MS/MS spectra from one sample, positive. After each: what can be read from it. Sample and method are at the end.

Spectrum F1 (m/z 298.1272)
	87.029|102
	91.053|155 (C7H7+)
	115.051|76
	120.078|322
	130.059|107
	131.057|236
	132.081|139
	145.080|127
	156.078|88
	162.090|181 (C10H12NO+)
	166.085|171 (C9H12NO2+)
	170.100|123
	174.089|95
	178.047|90
	216.101|162 (C13H14NO2+)
	234.110|579
	252.121|148 (C13H18NO4+)
	262.106|417 (C14H16NO4+)
	263.107|88
	280.117|1000 (C14H18NO5+)
	281.126|231
	282.116|100
ID: Likely formula C14H19NO6 ([M+H]+, ion C14H20NO6+). Class: Carboxylic acids and derivatives. (p = 0.92). RT 0.5 min.
Chance of each structure for C14H19NO6 [M+H]+: O=C(O)C(Cc1ccccc1)NCC1(O)OCC(O)C1O 0.24 | O=C(O)C(Cc1ccccc1)NCC(=O)C(O)C(O)CO 0.19 | other 0.57

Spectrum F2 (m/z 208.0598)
	129.106|111
	144.043|107 (C9H6NO+)
	145.015|79
	148.025|100
	155.134|104
	162.054|1000 (C9H8NO2+)
	163.022|71
	167.016|46
	190.048|146 (C10H8NO3+)
ID: Likely formula C10H9NO4 ([M+H]+, ion C10H10NO4+). (p = 0.96). RT 1.6 min.
Chance of each structure for C10H9NO4 [M+H]+: 2-(6-hydroxy-2-oxo-1,3-dihydroindol-3-yl)acetic acid, O=C(O)CC1C(=O)Nc2cc(O)ccc21 0.08 | 2-(5-hydroxy-2-oxo-1,3-dihydroindol-3-yl)acetic acid, O=C(O)CC1C(=O)Nc2ccc(O)cc21 (in silico) 0.03 | other 0.89

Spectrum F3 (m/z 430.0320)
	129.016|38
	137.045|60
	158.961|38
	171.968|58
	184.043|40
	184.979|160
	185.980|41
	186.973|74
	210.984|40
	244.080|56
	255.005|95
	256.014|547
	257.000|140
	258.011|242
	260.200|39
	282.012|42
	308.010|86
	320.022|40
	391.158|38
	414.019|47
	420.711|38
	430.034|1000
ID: No confident match or formula. RT 2.4 min.

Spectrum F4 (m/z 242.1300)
	115.052|59
	116.061|60
	133.087|16
	151.030|51
	153.032|24
	168.057|1000 (C9H11ClN+)
	169.060|72
	170.053|151
	186.067|606 (C9H13ClNO+ (*NC(C)C(O)c1cccc(Cl)c1))
	187.072|21
	188.064|37
	242.130|568 (C13H21ClNO+ (precursor))
ID: C13H20ClNO, seen as [M+H]+; assigned to threo-Dihydrobupropion, CC(NC(C)(C)C)C(O)c1cccc(Cl)c1. Class: Benzene and substituted derivatives. (p = 0.96). RT 2.7 min.
Chance of each structure for C13H20ClNO [M+H]+: threo-Dihydrobupropion, CC(NC(C)(C)C)C(O)c1cccc(Cl)c1 0.96 | other 0.04

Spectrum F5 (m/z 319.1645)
	134.059|44 (C8H8NO+)
	135.066|40
	148.074|390 (C9H10NO+)
	166.085|1000 (C9H12NO2+)
	167.088|73
	168.095|34
	176.070|35
	177.076|26
	194.080|593 (C10H12NO3+)
	195.082|72
	231.152|37
	256.095|73 (C15H14NO3+)
	259.142|65 (C15H19N2O2+)
	273.158|276 (C16H21N2O2+)
	274.163|52
	291.167|211 (C16H23N2O3+)
	292.173|29
	301.154|413
	302.100|67
	302.156|67
	304.118|57
	319.165|284 (C17H23N2O4+ (precursor))
ID: Likely formula C17H22N2O4 ([M+H]+, ion C17H23N2O4+). (p = 0.95). RT 2.8 min.

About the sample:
Organism or sample type: Homo sapiens
Instrument: maXis
Study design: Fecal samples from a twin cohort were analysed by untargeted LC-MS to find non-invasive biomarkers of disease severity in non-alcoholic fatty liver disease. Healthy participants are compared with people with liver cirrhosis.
Extract: methanol-water (1:1)
Material: feces
Method: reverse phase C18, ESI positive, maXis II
Clinical group: liver cirrhosis
Study: twin study
Accession: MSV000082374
